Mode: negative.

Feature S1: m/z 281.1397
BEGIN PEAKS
• 57.035 | 198 C3H5O-
• 59.014 | 139 C2H3O2-
• 65.040 | 53 C5H5-
• 82.030 | 96
• 83.050 | 159 C5H7O-
• 87.009 | 187 C3H3O3-
• 111.045 | 64 C6H7O2-
• 121.066 | 107 C8H9O-
• 123.082 | 402 C8H11O-
• 136.077 | 62
• 137.097 | 52 C9H13O-
• 151.077 | 56 C9H11O2-
• 153.092 | 63 C9H13O2-
• 169.102 | 53 C13H13-
• 171.118 | 424 C13H15-
• 189.129 | 152 C13H17O-
• 191.071 | 68 C11H11O3-
• 201.129 | 138 C14H17O-
• 207.139 | 107 C13H19O2-
• 219.139 | 74 C14H19O2-
• 237.150 | 657 C14H21O3-
• 281.140 | 999 C15H21O5- (precursor)
END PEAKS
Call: Ion C15H21O5-, likely [M-H]- of C15H22O5; structure open. Likely class: Prenol lipids. Estimated probability 0.98. CE 27.5.
Candidates for C15H22O5 [M-H]-, with the chance of each: CC(C=CC1(O)C2(C)COC1(C)CC(O)C2)=CC(=O)O 0.43 | CC(C=CC1CC2(CO2)CC(CC(=O)O)O1)=CCCO 0.09 | not listed 0.48

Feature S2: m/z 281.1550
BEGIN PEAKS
• 59.014 | 12 C2H3O2-
• 93.035 | 19 C6H5O-
• 107.050 | 95 C7H7O-
• 108.022 | 12
• 109.066 | 122 C7H9O-
• 135.045 | 269 C8H7O2-
• 136.049 | 12
• 169.102 | 15 C13H13-
• 190.100 | 37 C12H14O2-•
• 212.085 | 27 C14H12O2-•
• 213.092 | 31 C14H13O2-
• 225.092 | 105 C15H13O2-
• 226.100 | 108 C15H14O2-•
• 237.093 | 19 C16H13O2-
• 281.155 | 999 C19H21O2- (precursor)
END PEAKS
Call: Ion C19H21O2-, likely [M-H]- of C19H22O2; structure open. Likely class: Stilbenes. Estimated probability 0.99. CE 27.5.
Candidates for C19H22O2 [M-H]-, with the chance of each: 4-Prenyldihydropinosylvin, CC(C)=CCc1c(O)cc(CCc2ccccc2)cc1O 0.42 | not listed 0.58

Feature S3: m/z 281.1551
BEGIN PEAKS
• 107.050 | 120 C7H7O-
• 109.066 | 130 C7H9O-
• 135.045 | 322 C8H7O2-
• 161.025 | 15
• 190.100 | 32
• 213.092 | 25 C14H13O2-
• 225.092 | 129 C15H13O2-
• 226.100 | 126 C15H14O2-•
• 237.092 | 38 C16H13O2-
• 281.155 | 999 C19H21O2- (precursor)
END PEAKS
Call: Ion C19H21O2-, likely [M-H]- of C19H22O2; structure open. Likely class: Stilbenes. Estimated probability 0.99. CE 27.5.
Candidates for C19H22O2 [M-H]-, with the chance of each: 4-Prenyldihydropinosylvin, CC(C)=CCc1c(O)cc(CCc2ccccc2)cc1O 0.42 | not listed 0.58

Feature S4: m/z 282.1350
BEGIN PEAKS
• 58.030 | 283 C2H4NO-
• 59.014 | 54 C2H3O2-
• 71.014 | 156 C3H3O2-
• 88.040 | 999 C3H6NO2-
• 91.019 | 59
• 115.004 | 223 C4H3O4-
• 132.030 | 66 C4H6NO4-
• 135.009 | 74
• 166.124 | 90 C10H16NO-
• 167.108 | 254 C10H15O2-
• 211.040 | 67
• 238.145 | 185 C13H20NO3-
• 239.035 | 85
• 255.030 | 95
• 267.030 | 57
• 268.038 | 223
• 282.135 | 440 C14H20NO5- (precursor)
END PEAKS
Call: Ion C14H20NO5-, likely [M-H]- of C14H21NO5; structure open. Likely class: Carboxylic acids and derivatives. Estimated probability 0.95. CE 27.5.

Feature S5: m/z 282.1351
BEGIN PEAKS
• 71.014 | 96 C3H3O2-
• 88.041 | 999 C3H6NO2-
• 114.020 | 56 C4H4NO3-
• 115.004 | 164 C4H3O4-
• 132.030 | 344 C4H6NO4-
• 167.108 | 94 C10H15O2-
• 238.145 | 86 C13H20NO3-
• 239.036 | 58
• 267.029 | 53
• 268.038 | 221
• 282.135 | 397 C14H20NO5- (precursor)
END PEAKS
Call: Ion C14H20NO5-, likely [M-H]- of C14H21NO5; structure open. Likely class: Carboxylic acids and derivatives. Estimated probability 0.97. CE 27.5.

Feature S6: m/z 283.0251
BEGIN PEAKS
• 119.014 | 82
• 121.030 | 43
• 151.004 | 46
• 183.045 | 51 C12H7O2-
• 211.040 | 47 C13H7O3-
• 227.035 | 50 C13H7O4-
• 255.030 | 999
• 256.035 | 76
• 268.038 | 146
• 283.025 | 460 C15H7O6- (precursor)
END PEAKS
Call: Ion C15H7O6-, likely [M-H]- of C15H8O6; structure open. Estimated probability 0.99. CE 27.5.
Candidates for C15H8O6 [M-H]-, with the chance of each: dehydrokaempferol, O=c1c(O)c(-c2c#cc(O)cc2)oc2cc(O)cc(O)c12 0.11 | O=C1C=CC(c2oc3cc(O)ccc3c(=O)c2O)=CC1=O 0.07 | not listed 0.82

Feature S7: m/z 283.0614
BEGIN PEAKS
• 91.019 | 461
• 121.030 | 23 C7H5O2-
• 135.009 | 485
• 149.025 | 73 C8H5O3-
• 153.020 | 93 C7H5O4-
• 161.024 | 30 C9H5O3-
• 255.031 | 35
• 268.038 | 51
• 283.061 | 999 C16H11O5- (precursor)
END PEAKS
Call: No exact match. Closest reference: Dihydrodaidzein, O=C1c2ccc(O)cc2OCC1c1ccc(O)cc1 ([M-H]- 255.0663), shifted by +27.9949 (+CO). Ion C16H11O5-, neutral C16H12O5. The scaffold is a hypothesis. CE 27.5.

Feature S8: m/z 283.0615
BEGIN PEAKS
• 108.022 | 38 C6H4O2-•
• 109.030 | 117 C6H5O2-
• 121.030 | 47 C7H5O2-
• 133.030 | 91 C8H5O2-
• 137.024 | 48 C7H5O3-
• 145.030 | 63 C9H5O2-
• 185.061 | 44 C12H9O2-
• 196.053 | 26
• 209.061 | 54 C14H9O2-
• 210.068 | 31
• 211.040 | 38 C13H7O3-
• 211.076 | 66 C14H11O2-
• 213.056 | 49 C13H9O3-
• 237.056 | 37 C15H9O3-
• 239.034 | 28
• 240.042 | 68 C14H8O4-•
• 253.050 | 44 C15H9O4-
• 254.059 | 296 C15H10O4-•
• 255.066 | 355 C15H11O4-
• 256.070 | 29
• 268.038 | 73 C15H8O5-•
• 283.061 | 999 C16H11O5- (precursor)
END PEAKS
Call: Putatively inermin (C16H12O5, [M-H]-): Oc1ccc2c(c1)OCC1c3cc4c(cc3OC21)OCO4. Class: Phenylpropanoids and polyketides > Isoflavonoids. CE 27.5.

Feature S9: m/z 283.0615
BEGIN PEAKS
• 108.022 | 37 C6H4O2-•
• 109.030 | 63 C6H5O2-
• 121.030 | 39 C7H5O2-
• 133.030 | 78 C8H5O2-
• 145.030 | 45 C9H5O2-
• 195.046 | 31 C13H7O2-
• 196.053 | 35 C13H8O2-•
• 209.061 | 48 C14H9O2-
• 210.069 | 30 C14H10O2-•
• 211.040 | 59 C13H7O3-
• 211.076 | 46 C14H11O2-
• 212.047 | 36
• 213.056 | 49 C13H9O3-
• 224.048 | 68 C14H8O3-•
• 237.056 | 30 C15H9O3-
• 239.035 | 69
• 240.043 | 80 C14H8O4-•
• 253.050 | 38 C15H9O4-
• 254.059 | 243 C15H10O4-•
• 255.066 | 251 C15H11O4-
• 268.038 | 201 C15H8O5-•
• 283.061 | 999 C16H11O5- (precursor)
END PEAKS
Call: Formula C16H12O5, ion [M-H]-. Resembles inermin (Oc1ccc2c(c1)OCC1c3cc4c(cc3OC21)OCO4) but not peak for peak; possibly an isomer. Belongs to Isoflavonoids. CE 27.5.

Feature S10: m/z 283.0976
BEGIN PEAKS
• 59.014 | 100 C2H3O2-
• 169.066 | 88 C12H9O-
• 201.026 | 51
• 211.040 | 43 C13H7O3-
• 225.056 | 413 C14H9O3-
• 253.051 | 999 C15H9O4-
• 254.054 | 79
• 255.030 | 91
• 268.038 | 141
• 268.074 | 447 C16H12O4-•
• 283.099 | 229 C17H15O4- (precursor)
END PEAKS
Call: Ion C17H15O4-, likely [M-H]- of C17H16O4; structure open. Estimated probability 0.96. CE 27.5.
Candidates for C17H16O4 [M-H]-, with the chance of each: Isobatatasin I, COc1cc(OC)c2c(ccc3cc(O)c(OC)cc32)c1 0.07 | Batatasin I, COc1cc(OC)c2c(ccc3cc(OC)c(O)cc32)c1 0.06 | not listed 0.87

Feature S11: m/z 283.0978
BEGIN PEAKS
• 108.022 | 42
• 117.035 | 44 C8H5O-
• 197.061 | 56 C13H9O2-
• 209.061 | 70 C14H9O2-
• 211.040 | 60 C13H7O3-
• 225.056 | 150 C14H9O3-
• 252.043 | 127
• 253.051 | 999 C15H9O4-
• 254.054 | 63
• 267.066 | 200 C16H11O4-
• 268.073 | 89
• 283.098 | 954 C17H15O4- (precursor)
END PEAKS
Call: Ion C17H15O4-, likely [M-H]- of C17H16O4; structure open. Likely class: Linear 1,3-diarylpropanoids. Estimated probability 0.98. CE 27.5.

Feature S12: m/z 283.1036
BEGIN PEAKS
• 59.014 | 999 C2H3O2-
• 71.014 | 587 C3H3O2-
• 72.993 | 41 C2HO3-
• 73.030 | 98 C3H5O2-
• 85.030 | 140 C4H5O2-
• 87.009 | 51 C3H3O3-
• 89.025 | 624 C3H5O3-
• 95.014 | 52 C5H3O2-
• 101.025 | 450 C4H5O3-
• 113.025 | 212 C5H5O3-
• 119.035 | 244 C4H7O4-
• 121.051 | 270 C4H9O4-
• 131.035 | 40 C5H7O4-
• 133.051 | 57
• 143.035 | 45 C6H7O4-
• 161.046 | 211 C6H9O5-
• 179.056 | 108 C6H11O6-
• 223.082 | 57
• 283.104 | 312 C10H19O9- (precursor)
END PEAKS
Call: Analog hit: Trehalose | OCC1OC(OC2OC(CO)C(O)C(O)C2O)C(O)C(O)C1O | [M-H]- | delta -58.0055 | -C2H2O2. That gives C10H20O9 ([M-H]-). CE 27.5.

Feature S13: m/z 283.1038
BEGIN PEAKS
• 59.014 | 999 C2H3O2-
• 71.014 | 666 C3H3O2-
• 73.030 | 101 C3H5O2-
• 83.014 | 71 C4H3O2-
• 85.030 | 178 C4H5O2-
• 89.025 | 695 C3H5O3-
• 95.014 | 59 C5H3O2-
• 101.025 | 505 C4H5O3-
• 108.021 | 87
• 113.025 | 272 C5H5O3-
• 113.072 | 95
• 119.035 | 322 C4H7O4-
• 121.051 | 279 C4H9O4-
• 143.035 | 87 C6H7O4-
• 151.026 | 666
• 161.046 | 210 C6H9O5-
• 179.057 | 141 C6H11O6-
• 180.114 | 115
• 198.125 | 120
• 223.083 | 58 C8H15O7-
• 266.114 | 67
• 283.104 | 323 C10H19O9- (precursor)
END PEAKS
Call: Composition C10H19O9-; not identified further. Estimated probability 1.00. CE 27.5.

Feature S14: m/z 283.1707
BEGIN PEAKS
• 107.050 | 999 C7H7O-
• 163.113 | 935 C11H15O-
• 164.116 | 40
• 283.171 | 812 C19H23O2- (precursor)
END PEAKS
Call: Ion C19H23O2-, likely [M-H]- of C19H24O2; structure open. Likely class: Benzene and substituted derivatives. Estimated probability 1.00. CE 27.5.
Candidates for C19H24O2 [M-H]-, with the chance of each: Cc1ccc(O)c(Cc2cc(C)cc(C(C)(C)C)c2O)c1 0.39 | 3-butyl-2-[(2-hydroxy-5-methylphenyl)methyl]-4-methylphenol, CCCCc1c(C)ccc(O)c1Cc1cc(C)ccc1O 0.03 | not listed 0.58

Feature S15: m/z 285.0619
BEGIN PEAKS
• 93.035 | 440 C6H5O-
• 137.025 | 999 C7H5O3-
• 165.041 | 66 C5H9O6-
• 203.083 | 41
END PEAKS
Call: Composition C12H13O8-; not identified further. Estimated probability 0.99. CE 27.5.

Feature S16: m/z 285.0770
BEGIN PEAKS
• 65.003 | 161 C4HO-
• 93.035 | 196 C6H5O- (*c1ccc(O)cc1)
• 97.030 | 100 C5H5O2-
• 119.050 | 999 C8H7O-
• 121.030 | 57 C7H5O2-
• 133.030 | 107
• 149.996 | 50
• 151.004 | 43
• 165.020 | 623 C8H5O4-
• 270.053 | 41
• 285.077 | 547 C16H13O5- (precursor)
END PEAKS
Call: Neutral formula C16H14O5 ([M-H]-); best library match Sakuranetin, SMILES COc1cc(O)c2c(c1)OC(c1ccc(O)cc1)CC2=O. Belongs to Phenylpropanoids and polyketides / Flavonoids. CE 27.5.

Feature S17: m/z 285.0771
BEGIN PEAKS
• 78.959 | 293
• 91.019 | 294
• 108.022 | 67
• 121.030 | 54
• 133.030 | 123 C8H5O2-
• 134.038 | 802 C8H6O2-•
• 135.009 | 499
• 135.046 | 45 C8H7O2-
• 148.017 | 233
• 149.061 | 298 C9H9O2-
• 151.003 | 44
• 153.020 | 165 C7H5O4-
• 180.007 | 140
• 269.046 | 53 C15H9O5-
• 270.054 | 170 C15H10O5-•
• 285.077 | 999 C16H13O5- (precursor)
END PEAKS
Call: Formula C16H14O5, ion [M-H]-. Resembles Homobutein (COc1cc(C=CC(=O)c2ccc(O)cc2O)ccc1O) but not peak for peak; possibly an isomer. Belongs to Phenylpropanoids and polyketides > Linear 1,3-diarylpropanoids. CE 27.5.

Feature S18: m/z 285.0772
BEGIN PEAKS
• 59.014 | 33 C2H3O2-
• 91.019 | 58
• 108.022 | 49
• 122.038 | 319 C7H6O2-•
• 125.025 | 49 C6H5O3-
• 133.030 | 118 C8H5O2-
• 137.025 | 50 C7H5O3-
• 150.032 | 81 C8H6O3-•
• 151.004 | 39
• 169.066 | 56 C12H9O-
• 171.082 | 146 C12H11O-
• 175.040 | 33 C10H7O3-
• 182.022 | 49
• 199.041 | 32 C12H7O3-
• 213.092 | 789 C14H13O2-
• 214.096 | 49
• 239.071 | 112 C15H11O3-
• 241.087 | 742 C15H13O3-
• 242.091 | 47
• 285.077 | 999 C16H13O5- (precursor)
END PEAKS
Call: Composition C16H13O5-; not identified further. Estimated probability 1.00. CE 27.5.

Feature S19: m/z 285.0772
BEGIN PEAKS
• 133.030 | 50 C8H5O2-
• 199.040 | 46 C12H7O3-
• 226.027 | 322
• 227.035 | 102 C13H7O4-
• 241.051 | 999 C14H9O4-
• 242.057 | 117
• 257.082 | 973 C15H13O4-
• 258.086 | 56
• 285.077 | 283 C16H13O5- (precursor)
END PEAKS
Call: Composition C16H13O5-; not identified further. Estimated probability 0.99. CE 27.5.

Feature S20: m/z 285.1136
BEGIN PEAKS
• 107.050 | 265 C7H7O-
• 135.045 | 708 C8H7O2-
• 225.092 | 101 C15H13O2-
• 226.100 | 705 C15H14O2-•
• 227.103 | 46
• 241.124 | 739 C16H17O2-
• 242.127 | 50
• 285.113 | 999 C17H17O4- (precursor)
END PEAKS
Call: Composition C17H17O4-; not identified further. Estimated probability 1.00. CE 27.5.

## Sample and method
Organism listed for the study: Amorpha fruticosa
MS platform: Q Exactive
Project: Reference metabolome of Amorpha fruticosa, several tissues, redundant spectra removed
